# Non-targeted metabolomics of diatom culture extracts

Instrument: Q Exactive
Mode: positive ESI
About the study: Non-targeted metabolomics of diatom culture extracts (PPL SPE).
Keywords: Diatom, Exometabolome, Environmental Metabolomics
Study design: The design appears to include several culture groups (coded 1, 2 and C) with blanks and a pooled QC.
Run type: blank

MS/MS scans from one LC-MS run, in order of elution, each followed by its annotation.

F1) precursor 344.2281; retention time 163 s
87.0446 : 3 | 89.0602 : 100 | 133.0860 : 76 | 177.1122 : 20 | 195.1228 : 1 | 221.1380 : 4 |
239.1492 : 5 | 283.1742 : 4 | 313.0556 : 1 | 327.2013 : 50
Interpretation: Best structure, with high confidence: heptaethylene glycol, OCCOCCOCCOCCOCCOCCOCCO (C14H30O8, [M+NH4]+).
Candidates for C14H30O8 [M+NH4]+, with the chance of each: 0.96 heptaethylene glycol, OCCOCCOCCOCCOCCOCCOCCO | 0.04 other
Assigned peaks: 89.0602 = C4H9O2+ | 133.0860 = C6H13O3+ | 177.1122 = C8H17O4+ | 239.1492 = C10H23O6+ | 327.2013 = C14H31O8+

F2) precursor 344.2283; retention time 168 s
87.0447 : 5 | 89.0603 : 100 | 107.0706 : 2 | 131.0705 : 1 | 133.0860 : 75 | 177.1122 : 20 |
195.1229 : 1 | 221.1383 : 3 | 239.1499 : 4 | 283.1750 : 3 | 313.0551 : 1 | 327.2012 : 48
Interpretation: Best structure, with high confidence: heptaethylene glycol, OCCOCCOCCOCCOCCOCCOCCO (C14H30O8, [M+NH4]+).
Candidates for C14H30O8 [M+NH4]+, with the chance of each: 0.96 heptaethylene glycol, OCCOCCOCCOCCOCCOCCOCCO | 0.04 other
Assigned peaks: 87.0447 = C4H7O2+ | 89.0603 = C4H9O2+ | 133.0860 = C6H13O3+ | 177.1122 = C8H17O4+ | 327.2012 = C14H31O8+

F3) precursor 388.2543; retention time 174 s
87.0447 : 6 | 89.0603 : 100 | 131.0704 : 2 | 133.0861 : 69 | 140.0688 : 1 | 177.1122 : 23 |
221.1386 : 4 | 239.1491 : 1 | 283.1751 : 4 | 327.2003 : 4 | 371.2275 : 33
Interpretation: Best structure, with high confidence: Octaethylene glycol, OCCOCCOCCOCCOCCOCCOCCOCCO (C16H34O9, [M+NH4]+).
Candidates for C16H34O9 [M+NH4]+, with the chance of each: 0.92 Octaethylene glycol, OCCOCCOCCOCCOCCOCCOCCOCCO | 0.08 other
Assigned peaks: 87.0447 = C4H7O2+ | 89.0603 = C4H9O2+ | 133.0861 = C6H13O3+ | 177.1122 = C8H17O4+ | 283.1751 = C12H27O7+ | 371.2275 = C16H35O9+

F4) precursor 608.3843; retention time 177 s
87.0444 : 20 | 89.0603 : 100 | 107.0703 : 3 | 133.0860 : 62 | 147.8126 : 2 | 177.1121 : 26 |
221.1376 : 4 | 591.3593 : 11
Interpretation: Tentative: HO-PEG13-OH (C26H54O14, [M+NH4]+), OCCOCCOCCOCCOCCOCCOCCOCCOCCOCCOCCOCCOCCO, or a close isomer.
Assigned peaks: 87.0444 = C4H7O2+ | 89.0603 = C4H9O2+ | 133.0860 = C6H13O3+ | 177.1121 = C8H17O4+

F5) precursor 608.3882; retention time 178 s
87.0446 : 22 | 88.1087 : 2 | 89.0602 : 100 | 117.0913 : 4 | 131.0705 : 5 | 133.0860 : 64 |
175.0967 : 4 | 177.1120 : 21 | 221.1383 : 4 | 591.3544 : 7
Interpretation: C26H54O14, [M+NH4]+: HO-PEG13-OH or an isomer (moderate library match). C(COCCO)OCCOCCOCCOCCOCCOCCOCCOCCOCCOCCOCCO.
Assigned peaks: 87.0446 = C4H7O2+ | 89.0602 = C4H9O2+ | 117.0913 = C6H13O2+ | 133.0860 = C6H13O3+ | 177.1120 = C8H17O4+ | 221.1383 = C10H21O5+

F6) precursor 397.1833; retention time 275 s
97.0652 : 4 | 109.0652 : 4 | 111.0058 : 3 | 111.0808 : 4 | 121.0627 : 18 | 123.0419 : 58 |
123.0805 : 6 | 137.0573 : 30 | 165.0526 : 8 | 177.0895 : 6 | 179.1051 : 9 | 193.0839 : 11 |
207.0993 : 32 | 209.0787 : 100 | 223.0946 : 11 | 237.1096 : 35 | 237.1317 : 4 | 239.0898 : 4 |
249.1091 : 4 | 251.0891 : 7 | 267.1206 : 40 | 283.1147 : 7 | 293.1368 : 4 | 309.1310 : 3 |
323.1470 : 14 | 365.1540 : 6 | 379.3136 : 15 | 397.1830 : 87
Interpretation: Ion C18H30NaO8+, likely [M+Na]+ of C18H30O8; structure open.
Assigned peaks: 111.0808 = C7H11O+ | 121.0627 = C6H10NaO+ | 123.0419 = C5H8NaO2+ | 123.0805 = C8H11O+ | 137.0573 = C6H10NaO2+ | 165.0526 = C7H10NaO3+ | 177.0895 = C9H14NaO2+ | 179.1051 = C9H16NaO2+ | 193.0839 = C9H14NaO3+ | 207.0993 = C10H16NaO3+ | 209.0787 = C9H14NaO4+ | 223.0946 = C10H16NaO4+ | 237.1096 = C11H18NaO4+ | 251.0891 = C11H16NaO5+ | 267.1206 = C12H20NaO5+ | 283.1147 = C12H20NaO6+ | 323.1470 = C15H24NaO6+ | 397.1830 = precursor

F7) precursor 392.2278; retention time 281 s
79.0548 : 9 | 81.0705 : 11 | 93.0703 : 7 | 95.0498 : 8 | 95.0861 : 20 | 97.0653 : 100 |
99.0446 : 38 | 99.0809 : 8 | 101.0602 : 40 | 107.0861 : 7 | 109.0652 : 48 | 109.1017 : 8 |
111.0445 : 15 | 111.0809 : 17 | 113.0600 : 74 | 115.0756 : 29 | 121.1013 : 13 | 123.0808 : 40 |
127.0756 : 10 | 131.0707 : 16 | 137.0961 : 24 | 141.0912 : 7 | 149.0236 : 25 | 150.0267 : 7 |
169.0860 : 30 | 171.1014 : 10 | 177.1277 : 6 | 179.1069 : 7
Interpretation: Ion C18H34NO8+, likely [M+NH4]+ of C18H30O8; structure open.
Candidates for C18H30O8 [M+NH4]+, with the chance of each: 0.07 CC(OCC1CO1)C(OCC1CO1)C(OCC1CO1)C(C)OCC1CO1 | 0.04 C(OCC(COCC1CO1)C(COCC1CO1)COCC1CO1)C1CO1 | 0.89 other
Assigned peaks: 79.0548 = C6H7+ | 81.0705 = C6H9+ | 93.0703 = C7H9+ | 95.0498 = C6H7O+ | 95.0861 = C7H11+ | 97.0653 = C6H9O+ | 99.0446 = C5H7O2+ | 99.0809 = C6H11O+ | 101.0602 = C5H9O2+ | 107.0861 = C8H11+ | 109.0652 = C7H9O+ | 109.1017 = C8H13+ | 111.0445 = C6H7O2+ | 111.0809 = C7H11O+ | 113.0600 = C6H9O2+ | 115.0756 = C6H11O2+ | 121.1013 = C9H13+ | 123.0808 = C8H11O+ | 127.0756 = C7H11O2+ | 131.0707 = C6H11O3+ | 137.0961 = C9H13O+ | 141.0912 = C8H13O2+ | 149.0236 = C8H5O3+ | 169.0860 = C9H13O3+ | 171.1014 = C9H15O3+ | 177.1277 = C12H17O+ | 179.1069 = C11H15O2+

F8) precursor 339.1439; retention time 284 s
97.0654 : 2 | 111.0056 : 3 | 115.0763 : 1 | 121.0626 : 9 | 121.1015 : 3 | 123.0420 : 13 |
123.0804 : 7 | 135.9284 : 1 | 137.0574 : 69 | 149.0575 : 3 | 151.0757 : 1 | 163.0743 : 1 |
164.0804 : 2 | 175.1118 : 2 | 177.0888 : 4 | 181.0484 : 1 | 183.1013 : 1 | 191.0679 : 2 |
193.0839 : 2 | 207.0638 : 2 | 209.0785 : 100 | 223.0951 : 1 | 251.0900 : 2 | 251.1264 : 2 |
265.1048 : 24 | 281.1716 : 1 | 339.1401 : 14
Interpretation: Ion C15H24NaO7+, likely [M+Na]+ of C15H24O7; structure open.
Assigned peaks: 121.0626 = C6H10NaO+ | 123.0420 = C5H8NaO2+ | 123.0804 = C8H11O+ | 137.0574 = C6H10NaO2+ | 177.0888 = C9H14NaO2+ | 209.0785 = C9H14NaO4+ | 265.1048 = C12H18NaO5+ | 339.1401 = precursor

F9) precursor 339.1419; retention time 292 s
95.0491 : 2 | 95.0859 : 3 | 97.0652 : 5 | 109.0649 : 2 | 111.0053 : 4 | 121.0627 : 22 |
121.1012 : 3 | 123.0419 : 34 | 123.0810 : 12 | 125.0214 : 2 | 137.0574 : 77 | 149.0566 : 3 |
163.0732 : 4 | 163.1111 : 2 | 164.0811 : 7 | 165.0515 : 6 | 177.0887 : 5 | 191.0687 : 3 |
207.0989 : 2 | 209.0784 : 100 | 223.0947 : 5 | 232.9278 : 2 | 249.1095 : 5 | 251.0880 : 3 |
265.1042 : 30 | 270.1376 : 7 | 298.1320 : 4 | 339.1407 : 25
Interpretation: Ion C15H24NaO7+, likely [M+Na]+ of C15H24O7; structure open.
Assigned peaks: 97.0652 = C6H9O+ | 121.0627 = C6H10NaO+ | 123.0419 = C5H8NaO2+ | 123.0810 = C8H11O+ | 137.0574 = C6H10NaO2+ | 177.0887 = C9H14NaO2+ | 209.0784 = C9H14NaO4+ | 223.0947 = C10H16NaO4+ | 249.1095 = C12H18NaO4+ | 265.1042 = C12H18NaO5+ | 339.1407 = precursor

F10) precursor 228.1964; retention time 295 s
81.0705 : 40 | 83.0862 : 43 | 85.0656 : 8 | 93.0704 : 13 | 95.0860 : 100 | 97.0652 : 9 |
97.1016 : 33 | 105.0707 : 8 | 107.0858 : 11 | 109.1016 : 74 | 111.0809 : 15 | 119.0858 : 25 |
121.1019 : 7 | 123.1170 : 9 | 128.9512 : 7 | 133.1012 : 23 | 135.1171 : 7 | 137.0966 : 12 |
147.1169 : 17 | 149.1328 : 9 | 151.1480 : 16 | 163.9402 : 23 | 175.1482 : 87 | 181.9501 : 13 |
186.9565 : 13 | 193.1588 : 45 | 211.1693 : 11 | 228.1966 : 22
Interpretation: The ion is C13H26NO2+.
Assigned peaks: 81.0705 = C6H9+ | 83.0862 = C6H11+ | 85.0656 = C5H9O+ | 93.0704 = C7H9+ | 95.0860 = C7H11+ | 97.0652 = C6H9O+ | 97.1016 = C7H13+ | 105.0707 = C8H9+ | 107.0858 = C8H11+ | 109.1016 = C8H13+ | 111.0809 = C7H11O+ | 119.0858 = C9H11+ | 121.1019 = C9H13+ | 123.1170 = C9H15+ | 133.1012 = C10H13+ | 135.1171 = C10H15+ | 147.1169 = C11H15+ | 149.1328 = C11H17+ | 151.1480 = C11H19+ | 175.1482 = C13H19+ | 193.1588 = C13H21O+ | 211.1693 = C13H23O2+ | 228.1966 = precursor

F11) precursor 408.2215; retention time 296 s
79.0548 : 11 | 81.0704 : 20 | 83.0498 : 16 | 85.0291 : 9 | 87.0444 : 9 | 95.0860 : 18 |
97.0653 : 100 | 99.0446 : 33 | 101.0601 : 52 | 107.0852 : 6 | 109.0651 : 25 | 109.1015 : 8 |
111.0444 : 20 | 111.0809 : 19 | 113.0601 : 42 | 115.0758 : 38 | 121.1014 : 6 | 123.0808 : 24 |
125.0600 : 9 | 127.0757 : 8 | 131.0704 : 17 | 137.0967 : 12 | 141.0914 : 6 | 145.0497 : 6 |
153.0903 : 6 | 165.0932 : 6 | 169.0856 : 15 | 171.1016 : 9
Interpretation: Ion C18H34NO9+, likely [M+NH4]+ of C18H30O9; structure open.
Assigned peaks: 79.0548 = C6H7+ | 81.0704 = C6H9+ | 83.0498 = C5H7O+ | 85.0291 = C4H5O2+ | 87.0444 = C4H7O2+ | 95.0860 = C7H11+ | 97.0653 = C6H9O+ | 99.0446 = C5H7O2+ | 101.0601 = C5H9O2+ | 107.0852 = C8H11+ | 109.0651 = C7H9O+ | 109.1015 = C8H13+ | 111.0444 = C6H7O2+ | 111.0809 = C7H11O+ | 113.0601 = C6H9O2+ | 115.0758 = C6H11O2+ | 121.1014 = C9H13+ | 123.0808 = C8H11O+ | 125.0600 = C7H9O2+ | 127.0757 = C7H11O2+ | 131.0704 = C6H11O3+ | 137.0967 = C9H13O+ | 141.0914 = C8H13O2+ | 145.0497 = C6H9O4+ | 169.0856 = C9H13O3+ | 171.1016 = C9H15O3+

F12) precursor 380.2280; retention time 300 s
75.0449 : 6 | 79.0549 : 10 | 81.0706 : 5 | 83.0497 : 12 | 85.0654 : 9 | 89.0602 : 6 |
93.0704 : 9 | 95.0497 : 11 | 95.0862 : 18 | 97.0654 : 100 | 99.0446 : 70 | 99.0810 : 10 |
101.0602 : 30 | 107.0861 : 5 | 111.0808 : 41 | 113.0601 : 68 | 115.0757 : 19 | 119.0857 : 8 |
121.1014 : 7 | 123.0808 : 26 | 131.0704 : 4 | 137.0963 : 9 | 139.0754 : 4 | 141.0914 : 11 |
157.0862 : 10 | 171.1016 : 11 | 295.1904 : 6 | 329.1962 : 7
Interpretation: Ion C17H34NO8+, likely [M+NH4]+ of C17H30O8; structure open.
Assigned peaks: 75.0449 = C3H7O2+ | 79.0549 = C6H7+ | 81.0706 = C6H9+ | 83.0497 = C5H7O+ | 85.0654 = C5H9O+ | 89.0602 = C4H9O2+ | 93.0704 = C7H9+ | 95.0497 = C6H7O+ | 95.0862 = C7H11+ | 97.0654 = C6H9O+ | 99.0446 = C5H7O2+ | 99.0810 = C6H11O+ | 101.0602 = C5H9O2+ | 107.0861 = C8H11+ | 111.0808 = C7H11O+ | 113.0601 = C6H9O2+ | 115.0757 = C6H11O2+ | 119.0857 = C9H11+ | 121.1014 = C9H13+ | 123.0808 = C8H11O+ | 131.0704 = C6H11O3+ | 137.0963 = C9H13O+ | 139.0754 = C8H11O2+ | 141.0914 = C8H13O2+ | 157.0862 = C8H13O3+ | 171.1016 = C9H15O3+

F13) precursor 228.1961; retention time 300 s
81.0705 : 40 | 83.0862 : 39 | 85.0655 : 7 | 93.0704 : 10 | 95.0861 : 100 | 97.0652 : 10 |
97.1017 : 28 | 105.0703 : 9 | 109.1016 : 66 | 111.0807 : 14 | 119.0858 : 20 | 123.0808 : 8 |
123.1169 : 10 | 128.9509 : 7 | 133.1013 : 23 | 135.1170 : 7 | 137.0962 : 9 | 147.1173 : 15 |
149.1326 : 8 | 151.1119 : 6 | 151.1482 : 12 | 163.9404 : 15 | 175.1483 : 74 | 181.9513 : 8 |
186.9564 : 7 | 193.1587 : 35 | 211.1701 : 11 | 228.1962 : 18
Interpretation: The ion is C13H26NO2+. Likely class: Fatty Acyls.
Assigned peaks: 81.0705 = C6H9+ | 83.0862 = C6H11+ | 85.0655 = C5H9O+ | 93.0704 = C7H9+ | 95.0861 = C7H11+ | 97.0652 = C6H9O+ | 97.1017 = C7H13+ | 105.0703 = C8H9+ | 109.1016 = C8H13+ | 111.0807 = C7H11O+ | 119.0858 = C9H11+ | 123.0808 = C8H11O+ | 123.1169 = C9H15+ | 133.1013 = C10H13+ | 135.1170 = C10H15+ | 147.1173 = C11H15+ | 149.1326 = C11H17+ | 151.1119 = C10H15O+ | 151.1482 = C11H19+ | 175.1483 = C13H19+ | 193.1587 = C13H21O+ | 211.1701 = C13H23O2+ | 228.1962 = precursor

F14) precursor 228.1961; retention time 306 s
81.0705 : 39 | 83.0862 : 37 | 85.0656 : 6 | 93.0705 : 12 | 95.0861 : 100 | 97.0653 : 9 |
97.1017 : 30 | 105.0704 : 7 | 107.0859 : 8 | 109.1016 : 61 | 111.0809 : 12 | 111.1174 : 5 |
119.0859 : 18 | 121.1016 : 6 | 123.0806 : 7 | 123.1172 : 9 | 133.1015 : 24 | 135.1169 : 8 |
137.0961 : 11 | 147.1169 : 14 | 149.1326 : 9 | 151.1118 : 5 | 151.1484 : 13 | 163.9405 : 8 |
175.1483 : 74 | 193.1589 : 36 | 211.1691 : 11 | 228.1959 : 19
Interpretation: The ion is C13H26NO2+.
Assigned peaks: 81.0705 = C6H9+ | 83.0862 = C6H11+ | 85.0656 = C5H9O+ | 93.0705 = C7H9+ | 95.0861 = C7H11+ | 97.0653 = C6H9O+ | 97.1017 = C7H13+ | 105.0704 = C8H9+ | 107.0859 = C8H11+ | 109.1016 = C8H13+ | 111.0809 = C7H11O+ | 111.1174 = C8H15+ | 119.0859 = C9H11+ | 121.1016 = C9H13+ | 123.0806 = C8H11O+ | 123.1172 = C9H15+ | 133.1015 = C10H13+ | 135.1169 = C10H15+ | 147.1169 = C11H15+ | 149.1326 = C11H17+ | 151.1118 = C10H15O+ | 151.1484 = C11H19+ | 175.1483 = C13H19+ | 193.1589 = C13H21O+ | 211.1691 = C13H23O2+ | 228.1959 = precursor

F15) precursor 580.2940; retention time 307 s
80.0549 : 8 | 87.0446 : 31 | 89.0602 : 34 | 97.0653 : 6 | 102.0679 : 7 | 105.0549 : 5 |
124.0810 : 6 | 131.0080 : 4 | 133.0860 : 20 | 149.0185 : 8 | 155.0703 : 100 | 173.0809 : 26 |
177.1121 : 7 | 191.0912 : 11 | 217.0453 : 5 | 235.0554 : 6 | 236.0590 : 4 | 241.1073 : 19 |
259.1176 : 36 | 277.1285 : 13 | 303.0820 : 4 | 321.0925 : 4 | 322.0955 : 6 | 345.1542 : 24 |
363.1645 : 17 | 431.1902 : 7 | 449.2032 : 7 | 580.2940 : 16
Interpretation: Ion C26H46NO13+, likely [M+NH4]+ of C26H42O13; structure open. Likely class: Carboxylic acids and derivatives.
Candidates for C26H42O13 [M+NH4]+, with the chance of each: 0.13 CCOC(=O)CC(C)OC(=O)CC(C)OC(=O)CC(C)OC(=O)CC(C)OC(=O)CC(C)OC(=O)CC(C)O (in silico) | 0.87 other
Assigned peaks: 87.0446 = C4H7O2+ | 89.0602 = C4H9O2+ | 97.0653 = C6H9O+ | 105.0549 = C4H9O3+ | 133.0860 = C6H13O3+ | 155.0703 = C8H11O3+ | 173.0809 = C8H13O4+ | 177.1121 = C8H17O4+ | 191.0912 = C8H15O5+ | 241.1073 = C12H17O5+ | 259.1176 = C12H19O6+ | 277.1285 = C12H21O7+ | 345.1542 = C16H25O8+ | 363.1645 = C16H27O9+ | 431.1902 = C20H31O10+ | 449.2032 = C20H33O11+ | 580.2940 = precursor

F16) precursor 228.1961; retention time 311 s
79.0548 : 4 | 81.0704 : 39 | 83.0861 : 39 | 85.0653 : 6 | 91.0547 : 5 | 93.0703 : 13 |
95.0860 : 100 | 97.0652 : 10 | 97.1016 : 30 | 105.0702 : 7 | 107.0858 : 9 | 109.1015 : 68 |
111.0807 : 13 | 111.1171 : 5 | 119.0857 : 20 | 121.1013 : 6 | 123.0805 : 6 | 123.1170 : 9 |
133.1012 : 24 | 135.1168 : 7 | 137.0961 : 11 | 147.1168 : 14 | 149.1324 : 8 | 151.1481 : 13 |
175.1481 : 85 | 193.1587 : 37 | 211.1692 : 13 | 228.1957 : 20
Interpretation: The ion is C13H26NO2+.
Assigned peaks: 79.0548 = C6H7+ | 81.0704 = C6H9+ | 83.0861 = C6H11+ | 85.0653 = C5H9O+ | 91.0547 = C7H7+ | 93.0703 = C7H9+ | 95.0860 = C7H11+ | 97.0652 = C6H9O+ | 97.1016 = C7H13+ | 105.0702 = C8H9+ | 107.0858 = C8H11+ | 109.1015 = C8H13+ | 111.0807 = C7H11O+ | 111.1171 = C8H15+ | 119.0857 = C9H11+ | 121.1013 = C9H13+ | 123.0805 = C8H11O+ | 123.1170 = C9H15+ | 133.1012 = C10H13+ | 135.1168 = C10H15+ | 147.1168 = C11H15+ | 149.1324 = C11H17+ | 151.1481 = C11H19+ | 175.1481 = C13H19+ | 193.1587 = C13H21O+ | 211.1692 = C13H23O2+ | 228.1957 = precursor

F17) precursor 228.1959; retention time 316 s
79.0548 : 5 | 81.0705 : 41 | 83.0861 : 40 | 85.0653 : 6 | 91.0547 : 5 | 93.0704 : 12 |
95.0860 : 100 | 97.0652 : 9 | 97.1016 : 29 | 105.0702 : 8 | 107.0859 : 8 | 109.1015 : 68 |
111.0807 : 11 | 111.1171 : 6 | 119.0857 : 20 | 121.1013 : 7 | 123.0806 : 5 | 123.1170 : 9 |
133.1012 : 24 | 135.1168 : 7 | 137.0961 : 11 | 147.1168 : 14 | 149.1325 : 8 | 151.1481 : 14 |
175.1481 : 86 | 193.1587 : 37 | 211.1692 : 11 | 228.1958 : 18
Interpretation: The ion is C13H26NO2+.
Assigned peaks: 79.0548 = C6H7+ | 81.0705 = C6H9+ | 83.0861 = C6H11+ | 85.0653 = C5H9O+ | 91.0547 = C7H7+ | 93.0704 = C7H9+ | 95.0860 = C7H11+ | 97.0652 = C6H9O+ | 97.1016 = C7H13+ | 105.0702 = C8H9+ | 107.0859 = C8H11+ | 109.1015 = C8H13+ | 111.0807 = C7H11O+ | 111.1171 = C8H15+ | 119.0857 = C9H11+ | 121.1013 = C9H13+ | 123.0806 = C8H11O+ | 123.1170 = C9H15+ | 133.1012 = C10H13+ | 135.1168 = C10H15+ | 147.1168 = C11H15+ | 149.1325 = C11H17+ | 151.1481 = C11H19+ | 175.1481 = C13H19+ | 193.1587 = C13H21O+ | 211.1692 = C13H23O2+ | 228.1958 = precursor

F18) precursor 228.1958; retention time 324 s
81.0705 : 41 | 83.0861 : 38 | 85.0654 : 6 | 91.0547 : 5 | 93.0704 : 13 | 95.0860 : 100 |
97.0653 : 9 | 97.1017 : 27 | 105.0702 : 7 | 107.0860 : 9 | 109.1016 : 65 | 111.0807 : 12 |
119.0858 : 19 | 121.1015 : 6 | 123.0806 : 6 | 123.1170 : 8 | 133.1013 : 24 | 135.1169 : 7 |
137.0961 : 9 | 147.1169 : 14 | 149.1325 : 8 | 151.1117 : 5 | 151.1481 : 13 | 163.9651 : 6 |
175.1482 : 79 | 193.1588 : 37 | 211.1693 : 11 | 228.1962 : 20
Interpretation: The ion is C13H26NO2+. Likely class: Fatty Acyls.
Assigned peaks: 81.0705 = C6H9+ | 83.0861 = C6H11+ | 85.0654 = C5H9O+ | 91.0547 = C7H7+ | 93.0704 = C7H9+ | 95.0860 = C7H11+ | 97.0653 = C6H9O+ | 97.1017 = C7H13+ | 105.0702 = C8H9+ | 107.0860 = C8H11+ | 109.1016 = C8H13+ | 111.0807 = C7H11O+ | 119.0858 = C9H11+ | 121.1015 = C9H13+ | 123.0806 = C8H11O+ | 123.1170 = C9H15+ | 133.1013 = C10H13+ | 135.1169 = C10H15+ | 147.1169 = C11H15+ | 149.1325 = C11H17+ | 151.1117 = C10H15O+ | 151.1481 = C11H19+ | 175.1482 = C13H19+ | 193.1588 = C13H21O+ | 211.1693 = C13H23O2+ | 228.1962 = precursor

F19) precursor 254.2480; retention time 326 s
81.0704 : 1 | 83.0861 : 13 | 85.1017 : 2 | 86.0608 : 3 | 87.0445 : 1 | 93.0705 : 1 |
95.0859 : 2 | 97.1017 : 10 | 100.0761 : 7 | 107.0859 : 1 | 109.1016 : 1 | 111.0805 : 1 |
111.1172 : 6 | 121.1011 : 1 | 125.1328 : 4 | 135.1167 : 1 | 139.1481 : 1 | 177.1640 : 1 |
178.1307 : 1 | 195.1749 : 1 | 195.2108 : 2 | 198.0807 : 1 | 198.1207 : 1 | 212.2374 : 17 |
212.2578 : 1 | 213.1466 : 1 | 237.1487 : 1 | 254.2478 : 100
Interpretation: The ion is C16H32NO+. May be an in-source fragment.
Assigned peaks: 81.0704 = C6H9+ | 83.0861 = C6H11+ | 85.1017 = C6H13+ | 86.0608 = C4H8NO+ | 93.0705 = C7H9+ | 95.0859 = C7H11+ | 97.1017 = C7H13+ | 100.0761 = C5H10NO+ | 107.0859 = C8H11+ | 109.1016 = C8H13+ | 111.0805 = C7H11O+ | 111.1172 = C8H15+ | 121.1011 = C9H13+ | 125.1328 = C9H17+ | 135.1167 = C10H15+ | 139.1481 = C10H19+ | 177.1640 = C13H21+ | 195.1749 = C13H23O+ | 195.2108 = C14H27+ | 212.2374 = C14H30N+ | 254.2478 = precursor

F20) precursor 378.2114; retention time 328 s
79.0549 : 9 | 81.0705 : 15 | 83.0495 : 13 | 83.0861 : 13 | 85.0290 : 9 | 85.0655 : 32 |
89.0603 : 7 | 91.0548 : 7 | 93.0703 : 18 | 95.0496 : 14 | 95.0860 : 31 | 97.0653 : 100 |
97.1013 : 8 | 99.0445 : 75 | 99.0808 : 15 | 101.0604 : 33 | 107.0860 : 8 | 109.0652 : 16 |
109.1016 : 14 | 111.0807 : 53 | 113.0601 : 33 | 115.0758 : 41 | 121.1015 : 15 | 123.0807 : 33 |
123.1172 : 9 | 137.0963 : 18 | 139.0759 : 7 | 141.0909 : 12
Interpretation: The ion is C17H32NO8+.
Candidates for C17H28O8 [M+NH4]+, with the chance of each: 0.25 C(OCC(COCC1CO1)(COCC1CO1)COCC1CO1)C1CO1 | 0.75 other
Assigned peaks: 79.0549 = C6H7+ | 81.0705 = C6H9+ | 83.0495 = C5H7O+ | 83.0861 = C6H11+ | 85.0290 = C4H5O2+ | 85.0655 = C5H9O+ | 89.0603 = C4H9O2+ | 91.0548 = C7H7+ | 93.0703 = C7H9+ | 95.0496 = C6H7O+ | 95.0860 = C7H11+ | 97.0653 = C6H9O+ | 97.1013 = C7H13+ | 99.0445 = C5H7O2+ | 99.0808 = C6H11O+ | 101.0604 = C5H9O2+ | 107.0860 = C8H11+ | 109.0652 = C7H9O+ | 109.1016 = C8H13+ | 111.0807 = C7H11O+ | 113.0601 = C6H9O2+ | 115.0758 = C6H11O2+ | 121.1015 = C9H13+ | 123.0807 = C8H11O+ | 123.1172 = C9H15+ | 137.0963 = C9H13O+ | 139.0759 = C8H11O2+ | 141.0909 = C8H13O2+

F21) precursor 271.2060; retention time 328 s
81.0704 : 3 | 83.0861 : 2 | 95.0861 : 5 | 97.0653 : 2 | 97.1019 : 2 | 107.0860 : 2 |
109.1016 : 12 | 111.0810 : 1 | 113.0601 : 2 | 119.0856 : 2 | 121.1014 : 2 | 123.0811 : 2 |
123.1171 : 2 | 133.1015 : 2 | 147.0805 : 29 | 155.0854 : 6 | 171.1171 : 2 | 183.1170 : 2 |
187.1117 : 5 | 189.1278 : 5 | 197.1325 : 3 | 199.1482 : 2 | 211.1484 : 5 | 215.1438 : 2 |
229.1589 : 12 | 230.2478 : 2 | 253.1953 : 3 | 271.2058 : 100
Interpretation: The ion is C19H27O+.
Candidates for C19H26O [M+H]+, with the chance of each: 0.16 CC(C)c1ccc2c(c1)C(=O)CC1C(C)CCCC21C (in silico) | 0.07 CC(C)c1ccc2c(c1)C(=O)C1C(C)(C)CCCC21C | 0.77 other
Assigned peaks: 81.0704 = C6H9+ | 83.0861 = C6H11+ | 95.0861 = C7H11+ | 97.0653 = C6H9O+ | 97.1019 = C7H13+ | 107.0860 = C8H11+ | 109.1016 = C8H13+ | 111.0810 = C7H11O+ | 119.0856 = C9H11+ | 121.1014 = C9H13+ | 123.0811 = C8H11O+ | 123.1171 = C9H15+ | 133.1015 = C10H13+ | 147.0805 = C10H11O+ | 155.0854 = C12H11+ | 171.1171 = C13H15+ | 183.1170 = C14H15+ | 187.1117 = C13H15O+ | 189.1278 = C13H17O+ | 197.1325 = C15H17+ | 199.1482 = C15H19+ | 211.1484 = C16H19+ | 215.1438 = C15H19O+ | 229.1589 = C16H21O+ | 253.1953 = C19H25+ | 271.2058 = precursor

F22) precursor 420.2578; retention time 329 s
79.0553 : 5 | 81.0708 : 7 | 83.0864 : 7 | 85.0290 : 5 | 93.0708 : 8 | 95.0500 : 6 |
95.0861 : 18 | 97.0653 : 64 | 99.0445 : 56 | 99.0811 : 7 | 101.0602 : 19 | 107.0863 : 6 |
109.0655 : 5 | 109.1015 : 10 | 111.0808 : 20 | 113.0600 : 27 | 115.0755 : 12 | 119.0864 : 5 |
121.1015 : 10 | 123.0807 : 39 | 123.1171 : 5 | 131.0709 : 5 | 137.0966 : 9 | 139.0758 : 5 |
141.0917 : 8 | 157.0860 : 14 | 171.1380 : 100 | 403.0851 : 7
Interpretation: Ion C20H38NO8+, likely [M+NH4]+ of C20H34O8; structure open.
Assigned peaks: 79.0553 = C6H7+ | 81.0708 = C6H9+ | 83.0864 = C6H11+ | 85.0290 = C4H5O2+ | 93.0708 = C7H9+ | 95.0500 = C6H7O+ | 95.0861 = C7H11+ | 97.0653 = C6H9O+ | 99.0445 = C5H7O2+ | 99.0811 = C6H11O+ | 101.0602 = C5H9O2+ | 107.0863 = C8H11+ | 109.0655 = C7H9O+ | 109.1015 = C8H13+ | 111.0808 = C7H11O+ | 113.0600 = C6H9O2+ | 115.0755 = C6H11O2+ | 119.0864 = C9H11+ | 121.1015 = C9H13+ | 123.0807 = C8H11O+ | 123.1171 = C9H15+ | 131.0709 = C6H11O3+ | 137.0966 = C9H13O+ | 139.0758 = C8H11O2+ | 141.0917 = C8H13O2+ | 157.0860 = C8H13O3+ | 171.1380 = C10H19O2+
